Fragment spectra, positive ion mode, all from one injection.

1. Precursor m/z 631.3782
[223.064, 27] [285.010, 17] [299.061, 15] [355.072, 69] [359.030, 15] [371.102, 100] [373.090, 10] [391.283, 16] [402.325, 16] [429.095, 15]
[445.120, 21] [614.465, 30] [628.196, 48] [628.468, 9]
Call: Unknown. Observed at 3.9 min.

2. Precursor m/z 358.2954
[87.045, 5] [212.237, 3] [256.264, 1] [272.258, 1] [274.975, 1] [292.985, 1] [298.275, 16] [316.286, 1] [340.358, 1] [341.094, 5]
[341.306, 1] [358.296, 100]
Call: Composition C20H40NO4+; not identified further. May be an in-source fragment. Confidence 0.99. Observed at 2.8 min.
Peak assignments: 358.296 C20H40NO4+ precursor | 316.286 C18H38NO3+ loss of C2H2O | 298.275 C18H36NO2+ loss of C2H4O2 | 272.258 C16H34NO2+ loss of C4H6O2 | 256.264 C16H34NO+ loss of C4H6O3 | 212.237 C14H30N+ loss of C6H10O4 | 87.045 C4H7O2+

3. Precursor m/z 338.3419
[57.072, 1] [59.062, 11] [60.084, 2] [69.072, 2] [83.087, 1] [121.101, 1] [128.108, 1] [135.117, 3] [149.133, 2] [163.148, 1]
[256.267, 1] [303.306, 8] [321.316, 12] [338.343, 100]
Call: Composition C22H44NO+; not identified further. Confidence 0.99. Observed at 4.4 min.
Peak assignments: 338.343 C22H44NO+ precursor | 321.316 C22H41O+ loss of NH3 | 303.306 C22H39+ loss of H2O + NH3 | 163.148 C12H19+ loss of C10H25NO | 149.133 C11H17+ loss of C11H27NO | 135.117 C10H15+ | 121.101 C9H13+

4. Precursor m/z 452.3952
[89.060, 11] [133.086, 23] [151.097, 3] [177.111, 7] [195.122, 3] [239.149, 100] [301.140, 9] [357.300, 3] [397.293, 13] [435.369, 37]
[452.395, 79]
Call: Likely formula C24H50O6 ([M+NH4]+, ion C24H54NO6+). Likely class: Organooxygen compounds. Confidence 0.97. Observed at 2.5 min.
Structure candidates for C24H50O6 [M+NH4]+, most likely first: CCCCCCCCCCCCCCOCCOCCOCCOCCOCCO (0.43) | CCCCCCCCCCCCC(C)OCCOCCOCCOCCOCCO (in silico) (0.05) | other (0.52)
Peak assignments: 452.395 C24H54NO6+ precursor | 435.369 C24H51O6+ loss of NH3 | 239.149 C10H23O6+

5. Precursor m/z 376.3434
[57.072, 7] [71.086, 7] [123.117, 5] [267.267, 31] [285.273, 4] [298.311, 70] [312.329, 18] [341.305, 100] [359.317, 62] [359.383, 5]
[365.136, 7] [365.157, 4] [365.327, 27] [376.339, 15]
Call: Composition C21H46NO4+; not identified further. Likely class: Glycerolipids. Confidence 1.00. Observed at 3.7 min.
Peak assignments: 376.339 C21H46NO4+ precursor | 359.317 C21H43O4+ loss of NH3 | 341.305 C21H41O3+ loss of H2O + NH3 | 298.311 C19H40NO+ loss of C2H6O3 | 267.267 C18H35O+ loss of C3H11NO3 | 123.117 C9H15+ | 71.086 C5H11+

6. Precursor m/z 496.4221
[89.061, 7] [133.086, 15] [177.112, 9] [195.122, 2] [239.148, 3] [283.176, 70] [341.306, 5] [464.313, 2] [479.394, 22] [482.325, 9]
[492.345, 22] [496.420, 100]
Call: Likely formula C26H54O7 ([M+NH4]+, ion C26H58NO7+). Confidence 0.96. Observed at 2.4 min.
Structure candidates for C26H54O7 [M+NH4]+, most likely first: 3,6,9,12,15,18-Hexaoxadotriacontan-1-ol, CCCCCCCCCCCCCCOCCOCCOCCOCCOCCOCCO (0.30) | CCCCCCCCCCCCC(C)OCCOCCOCCOCCOCCOCCO (in silico) (0.07) | other (0.63)
Peak assignments: 496.420 C26H58NO7+ precursor | 479.394 C26H55O7+ loss of NH3 | 283.176 C12H27O7+

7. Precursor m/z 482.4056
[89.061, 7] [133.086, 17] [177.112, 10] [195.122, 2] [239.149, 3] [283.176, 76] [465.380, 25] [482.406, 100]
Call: Likely formula C25H52O7 ([M+NH4]+, ion C25H56NO7+). Likely class: Organooxygen compounds. Confidence 0.94. Observed at 2.0 min.
Structure candidates for C25H52O7 [M+NH4]+, most likely first: CCCCCCCCCCCCCOCCOCCOCCOCCOCCOCCO (0.22) | CCCCCCCCCCCC(C)OCCOCCOCCOCCOCCOCCO (in silico) (0.10) | other (0.68)
Peak assignments: 482.406 C25H56NO7+ precursor | 465.380 C25H53O7+ loss of NH3 | 283.176 C12H27O7+ loss of C13H29N

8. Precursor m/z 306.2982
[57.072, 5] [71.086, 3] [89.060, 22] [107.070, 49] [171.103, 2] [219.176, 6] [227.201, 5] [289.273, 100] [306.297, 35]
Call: Likely formula C17H36O3 ([M+NH4]+, ion C17H40NO3+). Likely class: Organooxygen compounds. Confidence 0.94. Observed at 2.4 min.
Structure candidates for C17H36O3 [M+NH4]+, most likely first: 2-(2-tridecoxyethoxy)ethanol, CCCCCCCCCCCCCOCCOCCO (0.44) | 2-[2-(11-methyldodecoxy)ethoxy]ethanol, CC(C)CCCCCCCCCCOCCOCCO (0.03) | other (0.53)
Peak assignments: 306.297 C17H40NO3+ precursor | 289.273 C17H37O3+ loss of NH3 | 107.070 C4H11O3+ loss of C13H29N

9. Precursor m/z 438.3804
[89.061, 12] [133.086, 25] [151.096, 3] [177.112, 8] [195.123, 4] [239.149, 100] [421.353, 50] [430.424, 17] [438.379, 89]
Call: Likely formula C23H48O6 ([M+NH4]+, ion C23H52NO6+). Likely class: Organooxygen compounds. Confidence 0.98. Observed at 2.1 min.
Structure candidates for C23H48O6 [M+NH4]+, most likely first: 2-[2-[2-[2-(2-tridecoxyethoxy)ethoxy]ethoxy]ethoxy]ethanol, CCCCCCCCCCCCCOCCOCCOCCOCCOCCO (0.20) | CCCCCCCCCCCC(C)OCCOCCOCCOCCOCCO (in silico) (0.08) | CC(C)CC(C)CCCC(C)CCOCCOCCOCCOCCOCCO (0.03) | other (0.69)
Peak assignments: 438.379 C23H52NO6+ precursor | 421.353 C23H49O6+ loss of NH3 | 239.149 C10H23O6+ loss of C13H29N

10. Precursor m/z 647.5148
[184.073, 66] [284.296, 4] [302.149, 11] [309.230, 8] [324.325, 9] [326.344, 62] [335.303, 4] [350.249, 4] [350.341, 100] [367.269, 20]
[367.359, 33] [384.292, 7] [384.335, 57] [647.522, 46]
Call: sphingomyelin; SM 30:1;O2; C35H71N2O6P; [M+H]+. Only the total of carbons and double bonds is known. Observed at 4.3 min.
Peak assignments: 367.359 C24H47O2+ | 350.341 C23H44NO+ | 326.344 C21H44NO+ | 324.325 C21H42NO+ | 309.230 C14H34N2O3P+ | 184.073 C5H15NO4P+

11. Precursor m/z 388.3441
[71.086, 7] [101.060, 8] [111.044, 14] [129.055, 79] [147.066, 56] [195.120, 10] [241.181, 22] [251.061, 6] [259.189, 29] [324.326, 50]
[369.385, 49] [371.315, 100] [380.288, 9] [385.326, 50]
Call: Composition C22H46NO4+; not identified further. Likely class: Fatty Acyls. Confidence 1.00. Observed at 3.4 min.
Peak assignments: 371.315 C22H43O4+ loss of NH3 | 324.326 C21H42NO+ loss of CH2O2 + H2O | 259.189 C14H27O4+ loss of C8H19N | 147.066 C6H11O4+ | 129.055 C6H9O3+ | 111.044 C6H7O2+ | 101.060 C5H9O2+ | 71.086 C5H11+

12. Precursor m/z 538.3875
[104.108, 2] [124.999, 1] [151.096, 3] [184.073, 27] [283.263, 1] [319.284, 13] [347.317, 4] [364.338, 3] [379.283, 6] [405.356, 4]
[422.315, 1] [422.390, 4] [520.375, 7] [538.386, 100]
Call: lysophosphatidylcholine; LPC 19:0; C27H56NO7P; [M+H]+. Observed at 2.8 min.
Peak assignments: 538.386 C27H57NO7P+ precursor | 520.375 C27H55NO6P+ loss of H2O | 347.317 C20H43O4+ loss of C7H14NO3P | 319.284 C18H39O4+ | 283.263 C18H35O2+ | 184.073 C5H15NO4P+ | 151.096 C6H15O4+ | 104.108 C5H14NO+

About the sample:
Species: Mus musculus
Time: 1 year old
Genotype: Abca1/Abcg1 double knockout, cone specific
Material: retinal tissue
Project: Metabolomics Workbench ST000682 - GNPS - Retinal tissue knockout to study efflux of cholesterol (AGCA1/G1 double KO - TY and LysM cre) - part II
Repository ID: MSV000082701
